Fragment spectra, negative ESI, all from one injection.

spec = Spectrum(spectrumId="S1", charge="1-", selectedIonMz=399.1484, ce=30, masses=np.array([399.1475, 319.1911, 275.2021, 243.0327, 163.0765, 150.0683, 80.9650, 79.9573]), heights=np.array([100, 4, 1, 7, 4, 4, 3, 52]), assignment=["C19H27O7S- (precursor)", "C19H27O4- loss of SO3", "", "C10H11O5S-", "C10H11O2-", "", "HO3S-", ""])
Assignment: Likely formula C19H28O7S ([M-H]-, ion C19H27O7S-). Retention time: 682 s.
Structure candidates for C19H28O7S [M-H]-, most likely first: Cc1c(C)c2c(c(C)c1OS(=O)(=O)O)CCC(C)(CCCC(C)C(=O)O)O2 (in silico) 0.23; not listed 0.77

spec = Spectrum(spectrumId="S2", charge="1-", selectedIonMz=416.2477, ce=30, masses=np.array([416.2467, 329.2153, 295.2276, 277.2155, 195.1386, 171.1028, 120.0579, 120.0120, 86.0245, 68.0016]), heights=np.array([100, 56, 31, 6, 8, 15, 3, 3, 7, 20]), assignment=["C21H38NO5S- (precursor)", "C18H33O3S- loss of C3H5NO2", "C18H31O3-", "", "C12H19O2-", "C9H15O3-", "", "C3H6NO2S-", "C3H4NO2-", ""])
Assignment: Likely formula C21H39NO5S ([M-H]-, ion C21H38NO5S-). Likely class: Fatty Acyls. Retention time: 682 s.

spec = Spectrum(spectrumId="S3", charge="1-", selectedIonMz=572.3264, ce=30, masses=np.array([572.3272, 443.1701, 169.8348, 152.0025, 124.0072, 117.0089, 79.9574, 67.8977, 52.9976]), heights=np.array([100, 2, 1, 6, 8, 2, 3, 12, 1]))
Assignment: Unassigned. Retention time: 685 s.

spec = Spectrum(spectrumId="S4", charge="1-", selectedIonMz=508.3281, ce=30, masses=np.array([508.3275, 465.3043, 464.3011, 402.3009, 400.2843, 118.0508, 74.0247, 61.9883]), heights=np.array([100, 6, 54, 4, 1, 4, 46, 8]), assignment=["C28H46NO7- (precursor)", "", "C26H42NO6- loss of C2H4O", "C25H40NO3-", "C25H38NO3-", "C4H8NO3-", "C2H4NO2-", ""])
Assignment: C28H47NO7, [M-H]-: Thr-CA or an isomer (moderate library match). CC(O)C(NC(=O)CCC(C)C1CCC2C3C(O)CC4CC(O)CCC4(C)C3CC(O)C12C)C(=O)O. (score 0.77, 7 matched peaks). Retention time: 687 s.

spec = Spectrum(spectrumId="S5", charge="1-", selectedIonMz=304.1590, ce=30, masses=np.array([304.1587, 196.1711, 138.0230, 106.9808, 96.9596, 80.9651, 79.9574, 69.0815]), heights=np.array([100, 2, 6, 6, 1, 3, 10, 2]), assignment=["C14H26NO4S- (precursor)", "C12H22NO-", "C3H8NO3S-", "C2H3O3S-", "HO4S-", "HO3S-", "", ""])
Assignment: Likely formula C14H27NO4S ([M-H]-, ion C14H26NO4S-). Retention time: 687 s.
Structure candidates for C14H27NO4S [M-H]-, most likely first: 2-[methyl(undec-10-enoyl)amino]ethanesulfonic acid, C=CCCCCCCCCC(=O)N(C)CCS(=O)(=O)O 0.23; not listed 0.77

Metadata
Acquired on: Thermo Scientific Q Exactive Plus
